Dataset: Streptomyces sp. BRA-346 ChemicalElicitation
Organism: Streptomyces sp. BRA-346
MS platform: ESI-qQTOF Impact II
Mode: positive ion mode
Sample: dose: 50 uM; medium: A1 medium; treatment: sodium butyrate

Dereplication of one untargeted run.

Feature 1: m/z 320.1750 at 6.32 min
261.1386/100 "C18H17N2+ (loss of C2H5NO)"; 91.0545/32 "C7H7+"; 320.1761/25 "C20H22N3O+ (precursor)"; 183.0921/22 "C12H11N2+ (loss of C8H11NO)"; 262.1426/11; 292.1095/6
156.0817/5 "C11H10N+ (loss of C9H12N2O)"; 130.0659/5 "C9H8N+ (loss of C11H14N2O)"; 129.0707/4 "C10H9+ (loss of C10H13N3O)"; 182.0830/4; 159.0916/2
Interpretation: Likely formula C20H21N3O ([M+H]+, ion C20H22N3O+).
Possible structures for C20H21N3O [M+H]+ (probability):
CC(=O)NC(Cc1ccccc1)c1ncc(Cc2ccccc2)[nH]1 (in silico): 0.17
none of these: 0.83

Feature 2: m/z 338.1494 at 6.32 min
245.0923/100 "C13H13N2O3+ (loss of C6H7N)"; 91.0547/80 "C7H7+"; 203.0818/46 "C11H11N2O2+ (loss of C8H9NO)"; 130.0655/20 "C9H8N+"; 120.0816/18 "C8H10N+"; 175.0864/17 "C10H11N2O+ (loss of C9H9NO2)"
120.0448/14 "C7H6NO+"; 146.0597/10 "C9H8NO+ (loss of C10H12N2O2)"; 246.0947/9; 79.0226/8; 174.0552/6 "C10H8NO2+ (loss of C9H12N2O)"; 204.0873/6
132.0471/6; 338.1450/5
Interpretation: Likely formula C19H19N3O3 ([M+H]+, ion C19H20N3O3+).

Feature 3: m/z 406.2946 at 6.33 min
353.2483/100 "C24H33O2+ (loss of 2 H2O + NH3)"; 406.2957/61 "C24H40NO4+ (precursor)"; 371.2570/52 "C24H35O3+ (loss of H2O + NH3)"; 325.2527/29 "C23H33O+ (loss of CH7NO3)"; 389.2690/28 "C24H37O4+ (loss of NH3)"; 307.2419/21 "C23H31+ (loss of CH9NO4)"
197.1321/19 "C15H17+"; 354.2516/18; 335.2357/17 "C24H31O+ (loss of H9NO3)"; 145.1004/16 "C11H13+"; 131.0845/13 "C10H11+"; 107.0859/13 "C8H11+"
105.0705/13 "C8H9+"; 159.1188/12
Interpretation: Composition C24H40NO4+; not identified further.

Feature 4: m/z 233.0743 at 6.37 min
174.0376/100 "C10H8NS+ (loss of C2H5NO)"; 106.0501/39; 109.1016/33; 134.0188/31 "C8H6S+•"; 147.0259/20 "C9H7S+ (loss of C3H6N2O)"; 103.0540/15 "C8H7+ (loss of C4H6N2OS)"
88.0390/11; 81.0708/5 "C6H9+ (loss of C6H4N2OS)"; 91.0546/5 "C7H7+ (loss of C5H6N2OS)"; 130.0663/4; 175.0400/4; 110.1053/4
176.0325/4; 67.0548/3
Interpretation: Likely formula C12H12N2OS ([M+H]+, ion C12H13N2OS+).
Possible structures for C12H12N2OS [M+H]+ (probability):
CC(=O)NCc1ncc(-c2ccccc2)s1 (in silico): 0.16
none of these: 0.84

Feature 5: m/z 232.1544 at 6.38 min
109.1014/100 "C8H13+ (loss of C3H9NO4)"; 106.0500/78 "C3H8NO3+ (loss of C8H14O)"; 174.0372/32; 88.0399/15 "C3H6NO2+ (loss of C8H16O2)"; 67.0550/15 "C5H7+ (loss of C6H15NO4)"; 60.0451/11 "C2H6NO+ (loss of C9H16O3)"
134.0195/11; 91.0543/10 "C7H7+ (loss of C4H15NO4)"; 107.0848/6 "C8H11+ (loss of C3H11NO4)"; 107.0542/6; 110.1051/5; 147.0269/5
57.0718/5; 81.0698/5 "C6H9+ (loss of C5H13NO4)"
Interpretation: Composition C11H22NO4+; not identified further.

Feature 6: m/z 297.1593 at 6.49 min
132.0808/100 "C9H10N+ (loss of C9H11NO2)"; 150.0915/51 "C9H12NO+ (loss of C9H9NO)"; 144.0807/30 "C10H10N+ (loss of C8H11NO2)"; 120.0813/28 "C8H10N+ (loss of C10H11NO2)"; 91.0543/28 "C7H7+"; 182.0600/23 "C12H8NO+ (loss of C6H13NO)"
154.0660/17 "C11H8N+ (loss of C7H13NO2)"; 115.0546/14 "C9H7+ (loss of C9H14N2O2)"; 103.0544/13 "C8H7+ (loss of C10H14N2O2)"; 117.0577/11 "C8H7N+•"; 130.0657/11 "C9H8N+ (loss of C9H13NO2)"; 105.0700/9 "C8H9+ (loss of C10H12N2O2)"
133.0644/9 "C9H9O+ (loss of C9H12N2O)"; 143.0735/8
Interpretation: Likely formula C18H20N2O2 ([M+H]+, ion C18H21N2O2+).

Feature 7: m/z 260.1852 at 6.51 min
109.1012/100 "C8H13+ (loss of C5H13NO4)"; 98.0604/95 "C5H8NO+ (loss of C8H18O3)"; 116.0708/26 "C5H10NO2+ (loss of C8H16O2)"; 134.0831/16; 67.0539/15 "C5H7+ (loss of C8H19NO4)"; 110.1048/8
86.0609/6 "C4H8NO+ (loss of C9H18O3)"; 99.0630/6; 127.1136/6; 79.0217/5; 57.0703/5 "C4H9+"; 198.1135/5 "C10H16NO3+ (loss of C3H10O)"
144.1395/5; 79.0539/4 "C6H7+ (loss of C7H19NO4)"
Interpretation: Composition C13H26NO4+; not identified further.

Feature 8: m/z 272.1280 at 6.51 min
213.0908/100 "C14H13O2+ (loss of C2H5NO)"; 109.0290/18 "C6H5O2+ (loss of C10H13NO)"; 214.0933/13; 81.0336/10 "C5H5O+ (loss of C11H13NO2)"; 91.0544/10 "C7H7+ (loss of C9H11NO3)"; 94.0422/5
213.1384/4; 79.0232/3; 174.0245/3; 103.0535/3; 107.0490/2; 204.0756/2
105.0690/2; 151.9624/2
Interpretation: Composition C16H18NO3+; not identified further.

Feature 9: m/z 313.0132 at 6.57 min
313.0132/100 "C12H13N2O2S3+ (precursor)"; 271.0027/67 "C10H11N2OS3+ (loss of C2H2O)"; 196.0123/67 "C8H8N2S2+•"; 228.9922/45 "C8H9N2S3+ (loss of C4H4O2)"; 100.0762/27; 139.1123/11
195.0037/8 "C8H7N2S2+ (loss of C4H6O2S)"; 213.9689/6; 272.0048/5; 140.0700/5 "C7H10NO2+ (loss of C5H3NS3)"; 163.0322/5 "C8H7N2S+ (loss of C4H6O2S2)"; 255.9791/4
237.0148/4 "C10H9N2OS2+ (loss of C2H4OS)"; 227.9856/4
Interpretation: Likely formula C12H12N2O2S3 ([M+H]+, ion C12H13N2O2S3+).

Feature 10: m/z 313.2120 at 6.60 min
100.0759/100 "C5H10NO+"; 139.1119/63 "C9H15O+ (loss of C7H14N2O3)"; 156.1384/31 "C9H18NO+ (loss of C7H11NO3)"; 140.0709/25 "C7H10NO2+ (loss of C9H19NO2)"; 158.0812/15 "C7H12NO3+ (loss of C9H17NO)"; 111.1174/13 "C8H15+"
225.1606/13 "C12H21N2O2+ (loss of C4H8O2)"; 130.0865/12 "C6H12NO2+ (loss of C10H17NO2)"; 295.2017/9 "C16H27N2O3+ (loss of H2O)"; 72.0806/6 "C4H10N+"; 157.0972/4 "C7H13N2O2+ (loss of C9H16O2)"; 82.0652/4 "C5H8N+"
271.0029/4; 60.0446/4
Interpretation: Composition C16H29N2O4+; not identified further.

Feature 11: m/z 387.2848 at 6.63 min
351.2646/100 "C20H35N2O3+ (loss of 2 H2O)"; 102.0914/77 "C5H12NO+"; 354.2789/71; 369.2745/32 "C20H37N2O4+ (loss of H2O)"; 100.0764/20 "C5H10NO+"; 352.2679/17
212.1289/15 "C11H18NO3+ (loss of C9H21NO2)"; 81.0700/15 "C6H9+"; 84.0813/15 "C5H10N+"; 230.1400/13; 171.1140/12; 153.1018/11 "C8H13N2O+"
185.0703/11; 337.2527/10
Interpretation: Likely formula C20H38N2O5 ([M+H]+, ion C20H39N2O5+). Likely class: Carboxylic acids and derivatives.

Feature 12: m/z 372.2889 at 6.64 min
354.2787/100 "C24H36NO+ (loss of H2O)"; 144.1388/82 "C8H18NO+"; 95.0861/31 "C7H11+"; 228.1237/26; 100.0761/21 "C5H10NO+"; 337.2518/20 "C24H33O+ (loss of H2O + NH3)"
355.2828/18; 105.0700/16 "C8H9+"; 372.2912/12 "C24H38NO2+ (precursor)"; 91.0553/9; 107.0860/8 "C8H11+"; 213.1639/8 "C16H21+ (loss of C8H17NO2)"
145.1017/7 "C11H13+"; 93.0708/7 "C7H9+"
Interpretation: Composition C24H38NO2+; not identified further.

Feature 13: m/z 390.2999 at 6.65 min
354.2791/100 "C24H36NO+ (loss of 2 H2O)"; 355.2826/23; 337.2524/16 "C24H33O+ (loss of 2 H2O + NH3)"; 372.2895/15 "C24H38NO2+ (loss of H2O)"; 100.0758/10 "C5H10NO+"; 95.0859/5 "C7H11+"
199.1474/5 "C15H19+ (loss of C9H21NO3)"; 159.1174/5 "C12H15+"; 93.0698/5 "C7H9+"; 145.1011/5 "C11H13+"; 107.0866/5; 105.0699/5 "C8H9+"
119.0855/4 "C9H11+"; 133.1017/4 "C10H13+"
Interpretation: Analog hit: cholic acid | CC(CCC(=O)O)C1CCC2C3C(O)CC4CC(O)CCC4(C)C3CC(O)C12C | [M+H-H2O]+ | delta -0.9840 | +HN -O. Ion formula C24H40NO3+. Likely change: O replaced by NH (such as acid to amide). The formula is firmer than the structure.

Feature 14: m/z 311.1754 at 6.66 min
311.1753/100 "C19H23N2O2+ (precursor)"; 182.0839/76 "C12H10N2+•"; 195.0916/17 "C13H11N2+ (loss of C6H12O2)"; 183.0874/7; 181.0765/5 "C12H9N2+ (loss of C7H14O2)"; 293.1652/4 "C19H21N2O+ (loss of H2O)"
196.0966/2
Interpretation: Likely formula C19H22N2O2 ([M+H]+, ion C19H23N2O2+).
Possible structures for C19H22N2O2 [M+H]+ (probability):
O=C(O)CCCCCCCc1nccc2c1[nH]c1ccccc12 (in silico): 0.17
none of these: 0.83

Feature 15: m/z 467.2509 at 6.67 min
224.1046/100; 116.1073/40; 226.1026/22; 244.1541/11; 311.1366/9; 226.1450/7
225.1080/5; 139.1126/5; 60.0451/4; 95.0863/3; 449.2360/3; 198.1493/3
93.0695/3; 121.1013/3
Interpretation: Unassigned.

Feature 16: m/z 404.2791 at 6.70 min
351.2316/100 "C24H31O2+ (loss of 2 H2O + NH3)"; 369.2423/92 "C24H33O3+ (loss of H2O + NH3)"; 166.0266/46 "C8H6O4+•"; 404.2796/40 "C24H38NO4+ (precursor)"; 387.2534/39 "C24H35O4+ (loss of NH3)"; 323.2361/32 "C23H31O+ (loss of CH7NO3)"
222.0891/28 "C12H14O4+•"; 168.1019/21 "C9H14NO2+"; 205.0626/20; 352.2352/20; 389.1840/18; 370.2476/14
305.2266/14 "C23H29+ (loss of CH9NO4)"; 95.0867/12
Interpretation: Best ion formula, uncertain: C24H38NO4+. Likely class: Steroids and steroid derivatives.

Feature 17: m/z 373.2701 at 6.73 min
144.1385/100 "C8H18NO+"; 230.1388/13 "C11H20NO4+ (loss of C8H17NO)"; 231.1702/12 "C11H23N2O3+ (loss of C8H14O2)"; 145.1421/7; 212.1284/6 "C11H18NO3+ (loss of C8H19NO2)"; 337.2497/5 "C19H33N2O3+ (loss of 2 H2O)"
213.1605/4; 184.1328/3; 125.0973/2; 355.2594/2; 354.2805/2
Interpretation: Likely formula C19H36N2O5 ([M+H]+, ion C19H37N2O5+).

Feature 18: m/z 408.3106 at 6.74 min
354.2788/100 "C24H36NO+ (loss of 3 H2O)"; 337.2533/22 "C24H33O+ (loss of H9NO3)"; 372.2890/21 "C24H38NO2+ (loss of 2 H2O)"; 355.2815/19; 105.0700/7 "C8H9+"; 119.0864/7 "C9H11+"
159.1167/6 "C12H15+"; 145.1001/6; 199.1477/6 "C15H19+"; 107.0851/6 "C8H11+"; 373.2924/6; 213.1641/5 "C16H21+ (loss of C8H21NO4)"
157.1006/5 "C12H13+"; 319.2426/5 "C24H31+ (loss of H11NO4)"
Interpretation: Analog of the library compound (CC(CCC(=O)OCCN)C1CCC2C3C(O)CC4CC(O)CCC4(C)C3CC(O)C12C); mass difference -44.0262, -C2H4O. Likely C24H41NO4, observed as [M+H]+. The formula is firmer than the structure.

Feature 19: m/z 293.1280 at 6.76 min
275.1176/100 "C18H15N2O+ (loss of H2O)"; 293.1280/96 "C18H17N2O2+ (precursor)"; 276.1208/18; 199.0863/13 "C12H11N2O+ (loss of C6H6O)"; 170.0843/11 "C11H10N2+•"; 181.0758/10 "C12H9N2+ (loss of C6H8O2)"
131.0492/10 "C9H7O+ (loss of C9H10N2O)"; 105.0338/9 "C7H5O+ (loss of C11H12N2O)"; 94.0528/8; 171.0917/7 "C11H11N2+ (loss of C7H6O2)"; 154.0649/7 "C11H8N+ (loss of C7H9NO2)"; 91.0542/6 "C7H7+"
103.0542/4 "C8H7+ (loss of C10H10N2O2)"; 107.0499/4 "C7H7O+ (loss of C11H10N2O)"
Interpretation: Likely formula C18H16N2O2 ([M+H]+, ion C18H17N2O2+).

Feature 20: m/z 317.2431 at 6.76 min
281.2222/100 "C16H29N2O2+ (loss of 2 H2O)"; 142.1591/17 "C9H20N+ (loss of C7H13NO4)"; 140.0709/13 "C7H10NO2+ (loss of C9H23NO2)"; 86.0968/13 "C5H12N+"; 160.1696/12 "C9H22NO+ (loss of C7H11NO3)"; 211.1804/12 "C12H23N2O+ (loss of C4H10O3)"
282.2253/11; 69.0703/5 "C5H9+"; 125.1326/4 "C9H17+ (loss of C7H16N2O4)"; 155.1188/4 "C8H15N2O+ (loss of C8H18O3)"; 100.1121/4; 229.1918/3
60.0449/2; 158.0813/2
Interpretation: Likely formula C16H32N2O4 ([M+H]+, ion C16H33N2O4+). Likely class: Carboxylic acids and derivatives.

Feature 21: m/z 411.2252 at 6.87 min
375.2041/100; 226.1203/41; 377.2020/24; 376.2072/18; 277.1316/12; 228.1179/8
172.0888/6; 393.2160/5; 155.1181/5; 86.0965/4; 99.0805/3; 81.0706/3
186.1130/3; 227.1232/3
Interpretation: Unknown.

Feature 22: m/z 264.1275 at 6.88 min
196.0655/100 "C7H10N5S+ (loss of C5H8)"; 264.1280/30 "C12H18N5S+ (precursor)"; 148.0622/22 "C6H6N5+ (loss of C6H12S)"; 164.0152/12 "C6H4N4S+•"; 197.0679/10; 179.0392/6 "C7H7N4S+ (loss of C5H11N)"
121.0511/3; 123.0665/3; 198.0616/2
Interpretation: Likely formula C12H17N5S ([M+H]+, ion C12H18N5S+). Likely class: Imidazopyrimidines.
Possible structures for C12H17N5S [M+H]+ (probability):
CSc1nc(NCC=C(C)C)c2ncn(C)c2n1: 0.48
CSc1nc(NCC=C(C)C)c2c(ncn2C)n1: 0.05
CSc1nc(NCC=C(C)C)c2n[nH]c(C)c2n1: 0.03
CSc1nc(NCC=C(C)C)c2[nH]c(C)nc2n1 (in silico): 0.03
none of these: 0.41

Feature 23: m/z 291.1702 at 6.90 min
256.1331/100 "C16H18NO2+ (loss of H2O + NH3)"; 274.1436/67 "C16H20NO3+ (loss of NH3)"; 146.0600/27 "C9H8NO+ (loss of C7H15NO2)"; 158.0604/25 "C10H8NO+ (loss of C6H15NO2)"; 228.1388/20 "C15H18NO+ (loss of CH5NO2)"; 257.1371/13
130.0657/10 "C9H8N+ (loss of C7H15NO3)"; 275.1190/9; 159.0672/9; 132.0449/9 "C8H6NO+ (loss of C8H17NO2)"; 291.1701/9 "C16H23N2O3+ (precursor)"; 275.1470/8
164.0352/8; 122.0600/7 "C7H8NO+ (loss of C9H15NO2)"
Interpretation: Composition C16H23N2O3+; not identified further.

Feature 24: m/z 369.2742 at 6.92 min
144.1385/100 "C8H18NO+"; 95.0859/27 "C7H11+"; 228.1230/22 "C11H18NO4+ (loss of C9H19N)"; 200.1290/11 "C10H18NO3+ (loss of C10H19NO)"; 182.1172/4 "C10H16NO2+ (loss of C10H21NO2)"; 231.1705/4
145.1412/3; 351.2651/2; 141.0909/2; 213.1599/2; 226.1438/2; 60.0440/2
Interpretation: Composition C20H37N2O4+; not identified further.

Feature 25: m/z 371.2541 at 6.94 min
144.1380/100 "C8H18NO+"; 95.0856/36 "C7H11+"; 228.1227/29 "C11H18NO4+ (loss of C8H17NO)"; 231.1701/19 "C11H23N2O3+ (loss of C8H12O2)"; 200.1282/13 "C10H18NO3+ (loss of C9H17NO2)"; 145.1416/7
182.1173/6 "C10H16NO2+ (loss of C9H19NO3)"; 229.1260/4; 141.0906/3; 213.1603/3; 230.1395/3; 353.2428/3
60.0447/3; 109.1005/2
Interpretation: Likely formula C19H34N2O5 ([M+H]+, ion C19H35N2O5+).

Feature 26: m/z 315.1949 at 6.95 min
95.0490/100 "C6H7O+"; 151.0755/23 "C9H11O2+ (loss of C11H16O)"; 91.0540/17 "C7H7+"; 121.0652/17 "C8H9O+ (loss of C12H18O2)"; 105.0699/16 "C8H9+"; 93.0697/10 "C7H9+"
131.0867/9; 135.0804/9 "C9H11O+ (loss of C11H16O2)"; 119.0856/9 "C9H11+ (loss of C11H16O3)"; 96.0524/9; 157.1017/9 "C12H13+ (loss of C8H14O3)"; 161.0968/8 "C11H13O+ (loss of C9H14O2)"
175.1111/8 "C12H15O+ (loss of C8H12O2)"; 133.1012/7 "C10H13+ (loss of C10H14O3)"
Interpretation: Composition C20H27O3+; not identified further.

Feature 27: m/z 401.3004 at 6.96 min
365.2791/100 "C21H37N2O3+ (loss of 2 H2O)"; 102.0912/57 "C5H12NO+"; 383.2892/47 "C21H39N2O4+ (loss of H2O)"; 366.2824/19; 226.1429/11 "C12H20NO3+ (loss of C9H21NO2)"; 123.1168/11 "C9H15+"
158.1536/9 "C9H20NO+"; 384.2936/9; 84.0807/8 "C5H10N+"; 347.2686/8 "C21H35N2O2+ (loss of 3 H2O)"; 244.1540/7 "C12H22NO4+ (loss of C9H19NO)"; 227.1749/7 "C12H23N2O2+ (loss of C9H18O3)"
401.2987/6 "C21H41N2O5+ (precursor)"; 209.1635/5
Interpretation: Likely formula C21H40N2O5 ([M+H]+, ion C21H41N2O5+).

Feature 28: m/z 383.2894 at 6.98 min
100.0755/100 "C5H10NO+"; 365.2806/92 "C21H37N2O3+ (loss of H2O)"; 96.0447/81 "C5H6NO+"; 156.1385/65 "C9H18NO+"; 307.2014/42; 102.0911/37 "C5H12NO+"
139.1120/31 "C9H15O+"; 81.0704/30 "C6H9+"; 155.0808/28 "C7H11N2O2+"; 302.0892/26; 366.2825/24; 209.1654/23 "C12H21N2O+ (loss of C9H18O3)"
230.1394/23 "C11H20NO4+ (loss of C10H19N)"; 220.0132/23
Interpretation: Composition C21H39N2O4+; not identified further.

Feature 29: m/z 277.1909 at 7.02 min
203.1178/100 "C12H15N2O+ (loss of C4H10O)"; 277.1906/44 "C16H25N2O2+ (precursor)"; 147.0554/34 "C8H7N2O+ (loss of C8H18O)"; 204.1210/12; 259.1801/10 "C16H23N2O+ (loss of H2O)"; 104.0494/6 "C7H6N+ (loss of C9H19NO2)"
129.0451/4; 130.0297/4
Interpretation: Likely formula C16H24N2O2 ([M+H]+, ion C16H25N2O2+).
Possible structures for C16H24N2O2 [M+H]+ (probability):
CCCCN(CCCC)C(=N)c1ccccc1C(=O)O (in silico): 0.14
CCCCN(C=Nc1ccccc1C(=O)O)CCCC (in silico): 0.05
3,3-dibutoxyisoindol-1-amine, CCCCOC1(OCCCC)N=C(N)c2ccccc21: 0.04
none of these: 0.77

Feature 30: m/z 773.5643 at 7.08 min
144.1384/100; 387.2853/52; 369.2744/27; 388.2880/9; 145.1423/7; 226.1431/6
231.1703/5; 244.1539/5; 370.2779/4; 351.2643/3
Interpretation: Unassigned.

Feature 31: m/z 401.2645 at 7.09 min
383.2532/100 "C20H35N2O5+ (loss of H2O)"; 109.1015/21 "C8H13+"; 384.2568/18; 257.1492/15 "C12H21N2O4+ (loss of C8H16O2)"; 111.0557/13 "C5H7N2O+"; 196.1337/10 "C11H18NO2+"
152.1078/7 "C9H14NO+"; 97.0394/6 "C4H5N2O+"; 84.0816/6 "C5H10N+"; 401.2643/5 "C20H37N2O6+ (precursor)"; 385.2652/4; 365.2770/4
95.0863/4 "C7H11+"; 154.1214/4
Interpretation: Composition C20H37N2O6+; not identified further.

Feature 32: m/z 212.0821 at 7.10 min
140.0498/100 "C10H6N+ (loss of C2H4N2O)"; 185.0712/84 "C11H9N2O+ (loss of HCN)"; 167.0604/50 "C11H7N2+ (loss of CH3NO)"; 166.0527/10; 113.0386/8 "C9H5+ (loss of C3H5N3O)"; 141.0528/8
186.0747/7; 212.0820/6 "C12H10N3O+ (precursor)"; 168.0639/4; 114.0347/3; 195.0551/3
Interpretation: Composition C12H10N3O+; not identified further.

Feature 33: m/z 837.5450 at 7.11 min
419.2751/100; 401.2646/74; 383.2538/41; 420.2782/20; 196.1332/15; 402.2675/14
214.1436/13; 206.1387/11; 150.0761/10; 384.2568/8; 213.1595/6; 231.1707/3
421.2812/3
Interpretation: Unassigned.
